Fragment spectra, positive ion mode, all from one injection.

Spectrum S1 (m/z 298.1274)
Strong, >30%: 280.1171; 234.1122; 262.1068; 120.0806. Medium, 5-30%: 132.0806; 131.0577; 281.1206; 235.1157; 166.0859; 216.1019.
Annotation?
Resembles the [M+H]+ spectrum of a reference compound (O=CC(NC(Cc1ccccc1)C(=O)O)C(O)C(O)C(O)CO, m/z 328.1391); the precursor differs by -CH2O. So [M+H]+ of C14H19NO6. Treat the relationship as a lead only. tR 43 s.
Fragment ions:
- 120.0806 = C8H10N+
- 132.0806 = C9H10N+
- 166.0859 = C9H12NO2+
- 216.1019 = C13H14NO2+ (CH6O4 lost)
- 234.1122 = C13H16NO3+ (CH2O2 + H2O lost)
- 262.1068 = C14H16NO4+ (2 H2O lost)
- 280.1171 = C14H18NO5+ (H2O lost)

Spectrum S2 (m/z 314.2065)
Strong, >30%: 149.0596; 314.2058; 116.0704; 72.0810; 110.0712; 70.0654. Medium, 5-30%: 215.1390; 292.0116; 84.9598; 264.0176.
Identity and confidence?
C15H28N3O4+; most likely C15H27N3O4 as [M+H]+. No structure assigned. Confidence 0.90. tR 75 s.
Fragment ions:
- 70.0654 = C4H8N+
- 72.0810 = C4H10N+
- 110.0712 = C5H8N3+
- 116.0704 = C5H10NO2+
- 149.0596 = C9H9O2+
- 215.1390 = C10H19N2O3+ (C5H9NO lost)
- 314.2058 = C15H28N3O4+ precursor
Chance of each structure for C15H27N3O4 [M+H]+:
- Val-Val-Pro, CC(C)C(N)C(=O)NC(C(=O)N1CCCC1C(=O)O)C(C)C, p=27%
- not listed, p=73%

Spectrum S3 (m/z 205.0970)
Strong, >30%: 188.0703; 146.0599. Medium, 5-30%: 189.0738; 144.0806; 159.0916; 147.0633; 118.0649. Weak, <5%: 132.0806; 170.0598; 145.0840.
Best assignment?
Neutral formula C11H12N2O2 ([M+H]+); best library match Tryptophan, SMILES NC(Cc1c[nH]c2ccccc12)C(=O)O. The isomer O=C(O)CNCc1c[nH]c2ccccc12 fits about as well. tR 67 s.
Fragment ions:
- 118.0649 = C8H8N+ (C3H5NO2 lost)
- 132.0806 = C9H10N+ (C2H3NO2 lost)
- 144.0806 = C10H10N+ (CH3NO2 lost)
- 146.0599 = C9H8NO+ (C2H5NO lost)
- 159.0916 = C10H11N2+ (CH2O2 lost)
- 170.0598 = C11H8NO+ (H2O + NH3 lost)
- 188.0703 = C11H10NO2+ (NH3 lost)

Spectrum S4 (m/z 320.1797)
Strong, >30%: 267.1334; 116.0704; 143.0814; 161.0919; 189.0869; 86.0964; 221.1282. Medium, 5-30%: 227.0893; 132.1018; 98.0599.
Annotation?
C13H26N3O6+; most likely C13H25N3O6 as [M+H]+. No structure assigned. Likely class: Carboxylic acids and derivatives. Confidence 0.98. tR 45 s.
Fragment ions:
- 86.0964 = C5H12N+
- 98.0599 = C5H8NO+
- 116.0704 = C5H10NO2+
- 132.1018 = C6H14NO2+
- 143.0814 = C6H11N2O2+
- 161.0919 = C6H13N2O3+
- 189.0869 = C7H13N2O4+
- 221.1282 = C12H17N2O2+ (CH9NO4 lost)
- 267.1334 = C13H19N2O4+ (2 H2O + NH3 lost)
Chance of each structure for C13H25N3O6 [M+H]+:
- Ser-Thr-Ile, CCC(C)C(NC(=O)C(NC(=O)C(N)CO)C(C)O)C(=O)O, p=8%
- Ser-Thr-Leu, CC(C)CC(NC(=O)C(NC(=O)C(N)CO)C(C)O)C(=O)O, p=6%
- not listed, p=86%

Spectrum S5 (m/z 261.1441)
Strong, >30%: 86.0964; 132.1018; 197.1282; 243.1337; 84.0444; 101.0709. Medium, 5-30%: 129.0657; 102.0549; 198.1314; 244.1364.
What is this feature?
C11H21N2O5+; most likely C11H20N2O5 as [M+H]+. No structure assigned. Likely class: Carboxylic acids and derivatives. Confidence 0.97. tR 47 s.
Fragment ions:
- 84.0444 = C4H6NO+
- 86.0964 = C5H12N+
- 101.0709 = C4H9N2O+
- 102.0549 = C4H8NO2+
- 129.0657 = C5H9N2O2+
- 132.1018 = C6H14NO2+
- 197.1282 = C10H17N2O2+ (CH2O2 + H2O lost)
- 243.1337 = C11H19N2O4+ (H2O lost)
Chance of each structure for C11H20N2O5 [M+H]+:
- glutamylisoleucine, CCC(C)C(NC(=O)C(N)CCC(=O)O)C(=O)O, p=43%
- Glu-Leu, CC(C)CC(NC(=O)C(N)CCC(=O)O)C(=O)O, p=3%
- gamma-Glu-Ile, CCC(C)C(NC(=O)CCC(N)C(=O)O)C(=O)O, p=3%
- not listed, p=51%

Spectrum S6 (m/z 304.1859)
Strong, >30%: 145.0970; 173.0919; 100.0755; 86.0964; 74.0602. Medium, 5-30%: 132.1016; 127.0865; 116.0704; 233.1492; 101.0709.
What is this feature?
C13H26N3O5+; most likely C13H25N3O5 as [M+H]+. No structure assigned. Likely class: Polypeptides. Confidence 0.99. tR 67 s.
Fragment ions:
- 74.0602 = C3H8NO+
- 86.0964 = C5H12N+
- 100.0755 = C5H10NO+
- 101.0709 = C4H9N2O+
- 116.0704 = C5H10NO2+
- 127.0865 = C6H11N2O+
- 132.1016 = C6H14NO2+
- 145.0970 = C6H13N2O2+
- 173.0919 = C7H13N2O3+
- 233.1492 = C10H21N2O4+ (C3H5NO lost)
Chance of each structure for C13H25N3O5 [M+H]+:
- Ala-Thr-Leu, CC(C)CC(NC(=O)C(NC(=O)C(C)N)C(C)O)C(=O)O, p=11%
- Thr-Ala-Leu, CC(C)CC(NC(=O)C(C)NC(=O)C(N)C(C)O)C(=O)O, p=6%
- Ala-Thr-Ile, CCC(C)C(NC(=O)C(NC(=O)C(C)N)C(C)O)C(=O)O, p=4%
- not listed, p=79%

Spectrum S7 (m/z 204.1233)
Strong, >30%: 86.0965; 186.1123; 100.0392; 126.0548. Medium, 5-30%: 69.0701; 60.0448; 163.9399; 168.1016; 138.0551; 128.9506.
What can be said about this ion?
Ion formula C9H18NO4+; adduct and structure open. Confidence 1.00. tR 44 s.
Fragment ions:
- 60.0448 = C2H6NO+
- 69.0701 = C5H9+
- 86.0965 = C5H12N+
- 100.0392 = C4H6NO2+
- 126.0548 = C6H8NO2+ (C3H10O2 lost)
- 138.0551 = C7H8NO2+ (C2H10O2 lost)
- 168.1016 = C9H14NO2+ (2 H2O lost)
- 186.1123 = C9H16NO3+ (H2O lost)

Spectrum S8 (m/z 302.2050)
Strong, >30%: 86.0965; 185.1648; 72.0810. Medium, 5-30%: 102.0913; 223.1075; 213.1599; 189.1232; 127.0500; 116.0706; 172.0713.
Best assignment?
C14H28N3O4+; most likely C14H27N3O4 as [M+H]+. No structure assigned. Likely class: Polypeptides. Confidence 0.98. tR 46 s.
Fragment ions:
- 72.0810 = C4H10N+
- 86.0965 = C5H12N+
- 102.0913 = C5H12NO+
- 116.0706 = C5H10NO2+
- 127.0500 = C5H7N2O2+
- 172.0713 = C6H10N3O3+
- 185.1648 = C10H21N2O+
- 189.1232 = C8H17N2O3+
- 213.1599 = C11H21N2O2+ (C3H7NO2 lost)
Chance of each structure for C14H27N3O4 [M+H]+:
- Ile-Val-Ala, CCC(C)C(N)C(=O)NC(C(=O)NC(C)C(=O)O)C(C)C, p=6%
- Val-Ile-Ala, CCC(C)C(NC(=O)C(N)C(C)C)C(=O)NC(C)C(=O)O, p=4%
- not listed, p=90%

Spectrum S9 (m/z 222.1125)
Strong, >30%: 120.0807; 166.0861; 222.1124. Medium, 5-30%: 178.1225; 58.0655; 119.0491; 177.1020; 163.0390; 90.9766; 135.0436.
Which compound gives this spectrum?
C12H15NO3, [M+H]+, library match (level 2). SMILES CCC(=O)NC(Cc1ccccc1)C(=O)O. tR 53 s.
Fragment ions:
- 58.0655 = C3H8N+
- 119.0491 = C8H7O+
- 120.0807 = C8H10N+ phenylalanine immonium
- 135.0436 = C8H7O2+ (C4H9NO lost)
- 163.0390 = C9H7O3+ (C3H9N lost)
- 166.0861 = C9H12NO2+ (*NC(Cc1ccccc1)C(=O)O)
- 178.1225 = C11H16NO+ (CO2 lost)
- 222.1124 = C12H16NO3+ precursor

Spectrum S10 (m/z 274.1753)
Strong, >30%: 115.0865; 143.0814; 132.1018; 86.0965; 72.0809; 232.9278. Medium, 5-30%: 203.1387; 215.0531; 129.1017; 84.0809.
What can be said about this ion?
C12H24N3O4+; most likely C12H23N3O4 as [M+H]+. No structure assigned. Confidence 0.96. tR 65 s.
Fragment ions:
- 72.0809 = C4H10N+
- 84.0809 = C5H10N+
- 86.0965 = C5H12N+
- 115.0865 = C5H11N2O+
- 129.1017 = C6H13N2O+
- 132.1018 = C6H14NO2+
- 143.0814 = C6H11N2O2+
- 203.1387 = C9H19N2O3+ (C3H5NO lost)

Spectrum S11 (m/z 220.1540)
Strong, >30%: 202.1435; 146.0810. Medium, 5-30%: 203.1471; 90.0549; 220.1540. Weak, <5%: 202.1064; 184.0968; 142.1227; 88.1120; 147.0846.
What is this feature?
C10H22NO4+; most likely C10H21NO4 as [M+H]+. No structure assigned. Confidence 0.97. tR 41 s.
Fragment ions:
- 90.0549 = C3H8NO2+
- 146.0810 = C6H12NO3+ (C4H10O lost)
- 202.1435 = C10H20NO3+ (H2O lost)
- 220.1540 = C10H22NO4+ precursor

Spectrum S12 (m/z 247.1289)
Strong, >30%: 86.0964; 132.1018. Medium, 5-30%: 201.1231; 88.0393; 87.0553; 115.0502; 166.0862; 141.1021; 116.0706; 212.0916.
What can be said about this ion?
Putatively aspartylleucine (C10H18N2O5, [M+H]+): O=C(O)C(CC(C)C)NC(=O)C(N)CC(=O)O No standard was run, so an isomer is possible. tR 45 s.
Fragment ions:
- 86.0964 = C5H12N+
- 87.0553 = C3H7N2O+
- 88.0393 = C3H6NO2+
- 115.0502 = C4H7N2O2+
- 116.0706 = C5H10NO2+
- 132.1018 = C6H14NO2+
- 141.1021 = C7H13N2O+
- 166.0862 = C9H12NO2+ (CH7NO3 lost)
- 201.1231 = C9H17N2O3+ (CH2O2 lost)
- 212.0916 = C10H14NO4+ (H2O + NH3 lost)

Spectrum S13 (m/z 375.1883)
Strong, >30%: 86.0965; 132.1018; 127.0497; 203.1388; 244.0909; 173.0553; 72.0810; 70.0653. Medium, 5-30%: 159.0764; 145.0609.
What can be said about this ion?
C15H27N4O7+; most likely C15H26N4O7 as [M+H]+. No structure assigned. Confidence 0.98. tR 72 s.
Fragment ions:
- 70.0653 = C4H8N+
- 72.0810 = C4H10N+
- 86.0965 = C5H12N+
- 127.0497 = C5H7N2O2+
- 132.1018 = C6H14NO2+
- 145.0609 = C5H9N2O3+
- 159.0764 = C6H11N2O3+
- 173.0553 = C6H9N2O4+
- 203.1388 = C9H19N2O3+
- 244.0909 = C9H14N3O5+

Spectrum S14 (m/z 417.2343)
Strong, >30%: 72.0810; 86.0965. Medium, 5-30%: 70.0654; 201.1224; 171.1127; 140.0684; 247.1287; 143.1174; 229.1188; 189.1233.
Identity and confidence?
C18H33N4O7+; most likely C18H32N4O7 as [M+H]+. No structure assigned. Likely class: Polypeptides. Confidence 0.96. tR 52 s.
Fragment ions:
- 70.0654 = C4H8N+
- 72.0810 = C4H10N+
- 86.0965 = C5H12N+
- 143.1174 = C7H15N2O+
- 171.1127 = C8H15N2O2+
- 189.1233 = C8H17N2O3+
- 201.1224 = C9H17N2O3+
- 229.1188 = C10H17N2O4+
- 247.1287 = C10H19N2O5+

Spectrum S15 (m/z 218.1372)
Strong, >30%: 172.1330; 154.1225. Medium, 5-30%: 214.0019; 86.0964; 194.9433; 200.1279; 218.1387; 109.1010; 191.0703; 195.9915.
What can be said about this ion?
Ion formula C10H20NO4+; adduct and structure open. Confidence 1.00. tR 71 s.
Fragment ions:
- 86.0964 = C5H12N+
- 109.1010 = C8H13+
- 154.1225 = C9H16NO+ (CH2O2 + H2O lost)
- 172.1330 = C9H18NO2+ (CH2O2 lost)
- 200.1279 = C10H18NO3+ (H2O lost)
- 218.1387 = C10H20NO4+ precursor

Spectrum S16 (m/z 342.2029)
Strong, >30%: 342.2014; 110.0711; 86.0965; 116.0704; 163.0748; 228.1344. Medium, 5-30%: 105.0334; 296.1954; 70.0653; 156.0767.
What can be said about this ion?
Ion formula C16H28N3O5+; adduct and structure open. Confidence 1.00. tR 48 s.
Fragment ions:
- 70.0653 = C4H8N+
- 86.0965 = C5H12N+
- 105.0334 = C7H5O+
- 110.0711 = C5H8N3+
- 116.0704 = C5H10NO2+
- 156.0767 = C6H10N3O2+
- 163.0748 = C10H11O2+
- 228.1344 = C10H18N3O3+
- 296.1954 = C15H26N3O3+ (CH2O2 lost)
- 342.2014 = C16H28N3O5+ precursor

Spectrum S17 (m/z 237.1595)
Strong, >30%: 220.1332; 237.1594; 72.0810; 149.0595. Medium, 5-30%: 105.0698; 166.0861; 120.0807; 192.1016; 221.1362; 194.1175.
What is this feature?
C13H21N2O2+; most likely C13H20N2O2 as [M+H]+. No structure assigned. Confidence 0.93. tR 58 s.
Fragment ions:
- 72.0810 = C4H10N+
- 105.0698 = C8H9+
- 120.0807 = C8H10N+
- 149.0595 = C9H9O2+ (C4H12N2 lost)
- 166.0861 = C9H12NO2+ (C4H9N lost)
- 192.1016 = C11H14NO2+ (C2H7N lost)
- 194.1175 = C11H16NO2+ (C2H5N lost)
- 220.1332 = C13H18NO2+ (NH3 lost)
- 237.1594 = C13H21N2O2+ precursor
Chance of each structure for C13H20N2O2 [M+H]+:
- N-(4-aminobutyl)-3-(4-hydroxyphenyl)propanimidic acid, NCCCCNC(=O)CCc1ccc(O)cc1, p=25%
- NCCCCNC(=O)CCc1cccc(O)c1 (in silico), p=10%
- N-(4-aminobutyl)-3-(2-hydroxyphenyl)propanamide, NCCCCNC(=O)CCc1ccccc1O, p=8%
- not listed, p=57%

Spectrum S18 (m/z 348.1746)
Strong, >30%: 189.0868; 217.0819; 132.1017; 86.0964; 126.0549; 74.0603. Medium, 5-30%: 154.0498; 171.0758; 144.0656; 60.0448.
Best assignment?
C14H26N3O7+; most likely C14H25N3O7 as [M+H]+. No structure assigned. Confidence 0.97. tR 56 s.
Fragment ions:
- 60.0448 = C2H6NO+
- 74.0603 = C3H8NO+
- 86.0964 = C5H12N+
- 126.0549 = C6H8NO2+
- 132.1017 = C6H14NO2+
- 144.0656 = C6H10NO3+
- 154.0498 = C7H8NO3+
- 171.0758 = C7H11N2O3+
- 189.0868 = C7H13N2O4+
- 217.0819 = C8H13N2O5+

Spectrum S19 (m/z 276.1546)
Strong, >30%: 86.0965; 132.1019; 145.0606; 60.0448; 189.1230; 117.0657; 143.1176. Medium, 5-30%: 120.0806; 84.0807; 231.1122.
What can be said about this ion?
C11H22N3O5+; most likely C11H21N3O5 as [M+H]+. No structure assigned. Likely class: Carboxylic acids and derivatives. Confidence 1.00. tR 46 s.
Fragment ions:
- 60.0448 = C2H6NO+
- 84.0807 = C5H10N+
- 86.0965 = C5H12N+
- 117.0657 = C4H9N2O2+
- 120.0806 = C8H10N+
- 132.1019 = C6H14NO2+
- 143.1176 = C7H15N2O+
- 145.0606 = C5H9N2O3+
- 189.1230 = C8H17N2O3+ (C3H5NO2 lost)
Chance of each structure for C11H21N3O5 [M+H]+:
- Ser-Gly-Leu, CC(C)CC(NC(=O)CNC(=O)C(N)CO)C(=O)O, p=45%
- Ser-Gly-Ile, CCC(C)C(NC(=O)CNC(=O)C(N)CO)C(=O)O, p=5%
- not listed, p=50%

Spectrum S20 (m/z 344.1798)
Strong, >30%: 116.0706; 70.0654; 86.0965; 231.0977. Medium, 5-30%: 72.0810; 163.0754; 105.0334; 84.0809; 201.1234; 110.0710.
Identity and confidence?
C15H26N3O6+; most likely C15H25N3O6 as [M+H]+. No structure assigned. Likely class: Polypeptides. Confidence 0.97. tR 58 s.
Fragment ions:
- 70.0654 = C4H8N+
- 72.0810 = C4H10N+
- 84.0809 = C5H10N+
- 86.0965 = C5H12N+
- 105.0334 = C7H5O+
- 110.0710 = C5H8N3+
- 116.0706 = C5H10NO2+
- 163.0754 = C10H11O2+
- 201.1234 = C9H17N2O3+
- 231.0977 = C9H15N2O5+
Chance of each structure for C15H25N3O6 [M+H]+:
- Ile-Asp-Pro, CCC(C)C(N)C(=O)NC(CC(=O)O)C(=O)N1CCCC1C(=O)O, p=49%
- Leu-Asp-Pro, CC(C)CC(N)C(=O)NC(CC(=O)O)C(=O)N1CCCC1C(=O)O, p=11%
- not listed, p=40%

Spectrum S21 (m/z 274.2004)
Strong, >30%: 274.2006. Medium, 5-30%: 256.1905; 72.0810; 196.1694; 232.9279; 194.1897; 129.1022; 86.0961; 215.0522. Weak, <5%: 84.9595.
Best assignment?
C14H28NO4+; most likely C14H27NO4 as [M+H]+. No structure assigned. Confidence 0.94. tR 71 s.
Fragment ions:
- 72.0810 = C4H10N+
- 86.0961 = C5H12N+
- 194.1897 = C13H24N+ (CH4O4 lost)
- 196.1694 = C12H22NO+ (C2H6O3 lost)
- 256.1905 = C14H26NO3+ (H2O lost)
- 274.2006 = C14H28NO4+ precursor
Chance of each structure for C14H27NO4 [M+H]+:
- CC1NC(CCCCCC(O)CC(=O)O)CCC1O (in silico), p=15%
- CCCC(O)CC1CCCC(CC(O)CC(=O)O)N1 (in silico), p=4%
- not listed, p=81%

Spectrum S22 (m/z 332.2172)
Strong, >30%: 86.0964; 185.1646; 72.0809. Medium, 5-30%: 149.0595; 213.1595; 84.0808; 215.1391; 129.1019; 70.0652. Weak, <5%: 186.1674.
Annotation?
C15H30N3O5+; most likely C15H29N3O5 as [M+H]+. No structure assigned. Confidence 0.96. tR 43 s.
Fragment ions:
- 70.0652 = C4H8N+
- 72.0809 = C4H10N+
- 84.0808 = C5H10N+
- 86.0964 = C5H12N+
- 129.1019 = C6H13N2O+
- 149.0595 = C9H9O2+
- 185.1646 = C10H21N2O+
- 213.1595 = C11H21N2O2+
- 215.1391 = C10H19N2O3+
Chance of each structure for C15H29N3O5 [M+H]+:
- Leu-Val-Thr, CC(C)CC(N)C(=O)NC(C(=O)NC(C(=O)O)C(C)O)C(C)C, p=9%
- Ile-Val-Thr, CCC(C)C(N)C(=O)NC(C(=O)NC(C(=O)O)C(C)O)C(C)C, p=3%
- not listed, p=88%

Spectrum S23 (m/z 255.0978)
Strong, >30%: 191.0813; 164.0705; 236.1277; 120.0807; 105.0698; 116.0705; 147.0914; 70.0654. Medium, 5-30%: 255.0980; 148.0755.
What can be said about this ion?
Ion formula C11H15N2O5+; adduct and structure open. Likely class: Carboxylic acids and derivatives. Confidence 0.99. tR 69 s.
Fragment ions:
- 70.0654 = C4H8N+
- 105.0698 = C8H9+
- 116.0705 = C5H10NO2+
- 120.0807 = C8H10N+
- 147.0914 = C9H11N2+
- 148.0755 = C9H10NO+
- 164.0705 = C9H10NO2+ (C2H5NO3 lost)
- 191.0813 = C10H11N2O2+ (CH2O2 + H2O lost)
- 255.0980 = C11H15N2O5+ precursor

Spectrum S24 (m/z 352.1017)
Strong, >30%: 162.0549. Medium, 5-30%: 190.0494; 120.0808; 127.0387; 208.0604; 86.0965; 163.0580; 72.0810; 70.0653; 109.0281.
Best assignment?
Ion formula C16H18NO8+; adduct and structure open. Confidence 0.99. tR 74 s.
Fragment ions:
- 70.0653 = C4H8N+
- 72.0810 = C4H10N+
- 86.0965 = C5H12N+
- 109.0281 = C6H5O2+
- 120.0808 = C8H10N+
- 127.0387 = C6H7O3+
- 162.0549 = C9H8NO2+
- 190.0494 = C10H8NO3+
- 208.0604 = C10H10NO4+

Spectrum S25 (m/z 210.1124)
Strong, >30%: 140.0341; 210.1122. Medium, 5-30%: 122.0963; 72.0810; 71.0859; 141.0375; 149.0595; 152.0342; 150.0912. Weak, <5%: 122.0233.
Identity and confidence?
C11H16NO3+; most likely C11H15NO3 as [M+H]+. No structure assigned. Confidence 0.91. tR 81 s.
Fragment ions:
- 71.0859 = C5H11+
- 72.0810 = C4H10N+
- 122.0233 = C6H4NO2+ (C5H12O lost)
- 122.0963 = C8H12N+ (C3H4O3 lost)
- 140.0341 = C6H6NO3+ (C5H10 lost)
- 149.0595 = C9H9O2+ (C2H7NO lost)
- 150.0912 = C9H12NO+ (C2H4O2 lost)
- 152.0342 = C7H6NO3+ (C4H10 lost)
- 210.1122 = C11H16NO3+ precursor
Chance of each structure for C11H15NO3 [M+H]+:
- CC(C)CCOC(=O)c1cccnc1O (in silico), p=13%
- not listed, p=87%

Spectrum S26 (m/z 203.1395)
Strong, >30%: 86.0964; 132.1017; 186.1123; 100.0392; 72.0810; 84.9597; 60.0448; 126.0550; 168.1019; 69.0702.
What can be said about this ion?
Ion formula C9H19N2O3+; adduct and structure open. Likely class: Carboxylic acids and derivatives. Confidence 1.00. tR 48 s.
Fragment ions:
- 60.0448 = C2H6NO+
- 69.0702 = C5H9+
- 72.0810 = C4H10N+
- 86.0964 = C5H12N+
- 100.0392 = C4H6NO2+
- 126.0550 = C6H8NO2+ (C3H11NO lost)
- 132.1017 = C6H14NO2+ (C3H5NO lost)
- 168.1019 = C9H14NO2+ (H2O + NH3 lost)
- 186.1123 = C9H16NO3+ (NH3 lost)
Chance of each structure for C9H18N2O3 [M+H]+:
- 2-(3-aminopropanoylamino)-3-methylpentanoic acid, CCC(C)C(NC(=O)CCN)C(=O)O, p=10%
- not listed, p=90%

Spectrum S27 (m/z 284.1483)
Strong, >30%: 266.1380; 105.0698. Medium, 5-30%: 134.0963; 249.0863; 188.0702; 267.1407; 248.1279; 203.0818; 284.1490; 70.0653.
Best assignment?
C14H22NO5+; most likely C14H21NO5 as [M+H]+. No structure assigned. Confidence 0.93. tR 42 s.
Fragment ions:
- 70.0653 = C4H8N+
- 105.0698 = C8H9+
- 134.0963 = C9H12N+
- 188.0702 = C11H10NO2+ (C3H12O3 lost)
- 248.1279 = C14H18NO3+ (2 H2O lost)
- 266.1380 = C14H20NO4+ (H2O lost)
- 284.1490 = C14H22NO5+ precursor

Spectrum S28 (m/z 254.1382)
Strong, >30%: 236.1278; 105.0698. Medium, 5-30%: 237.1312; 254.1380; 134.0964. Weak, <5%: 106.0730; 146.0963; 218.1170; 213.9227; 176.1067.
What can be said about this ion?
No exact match. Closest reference: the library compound, OCC(O)C(O)C(O)CNCCc1ccccc1 ([M+H]+ 256.1543), shifted by -2.0157 (-H2). Likely C13H19NO4, observed as [M+H]+. Likely change: two fewer hydrogens (one more ring or double bond). Treat the relationship as a lead only. tR 62 s.
Fragment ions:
- 105.0698 = C8H9+
- 134.0964 = C9H12N+
- 146.0963 = C10H12N+
- 218.1170 = C13H16NO2+ (2 H2O lost)
- 236.1278 = C13H18NO3+ (H2O lost)
- 254.1380 = C13H20NO4+ precursor

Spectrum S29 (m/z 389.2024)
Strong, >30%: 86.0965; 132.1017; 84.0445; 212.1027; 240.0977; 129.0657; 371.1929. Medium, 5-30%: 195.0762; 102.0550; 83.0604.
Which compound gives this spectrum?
C16H29N4O7+; most likely C16H28N4O7 as [M+H]+. No structure assigned. Likely class: Carboxylic acids and derivatives. Confidence 0.99. tR 60 s.
Fragment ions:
- 83.0604 = C4H7N2+
- 84.0445 = C4H6NO+
- 86.0965 = C5H12N+
- 102.0550 = C4H8NO2+
- 129.0657 = C5H9N2O2+
- 132.1017 = C6H14NO2+
- 195.0762 = C9H11N2O3+
- 212.1027 = C9H14N3O3+
- 240.0977 = C10H14N3O4+
- 371.1929 = C16H27N4O6+ (H2O lost)
Chance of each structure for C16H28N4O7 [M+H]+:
- Gln-Glu-Leu, CC(C)CC(NC(=O)C(CCC(=O)O)NC(=O)C(N)CCC(N)=O)C(=O)O, p=34%
- Gln-Glu-Ile, CCC(C)C(NC(=O)C(CCC(=O)O)NC(=O)C(N)CCC(N)=O)C(=O)O, p=9%
- Glu-Gln-Leu, CC(C)CC(NC(=O)C(CCC(N)=O)NC(=O)C(N)CCC(=O)O)C(=O)O, p=8%
- not listed, p=49%

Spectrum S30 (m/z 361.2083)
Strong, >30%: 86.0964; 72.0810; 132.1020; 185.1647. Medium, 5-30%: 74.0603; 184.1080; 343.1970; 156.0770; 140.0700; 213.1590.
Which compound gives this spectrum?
C15H29N4O6+; most likely C15H28N4O6 as [M+H]+. No structure assigned. Confidence 0.98. tR 57 s.
Fragment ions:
- 72.0810 = C4H10N+
- 74.0603 = C3H8NO+
- 86.0964 = C5H12N+
- 132.1020 = C6H14NO2+
- 140.0700 = C7H10NO2+
- 156.0770 = C6H10N3O2+
- 184.1080 = C8H14N3O2+
- 185.1647 = C10H21N2O+
- 213.1590 = C11H21N2O2+
- 343.1970 = C15H27N4O5+ (H2O lost)

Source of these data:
Sample origin: Mus musculus
MS platform: Q Exactive
Method: C18 UHPLC, Q Exactive, positive mode
Strain: C57BL/6N
Material: feces
Project: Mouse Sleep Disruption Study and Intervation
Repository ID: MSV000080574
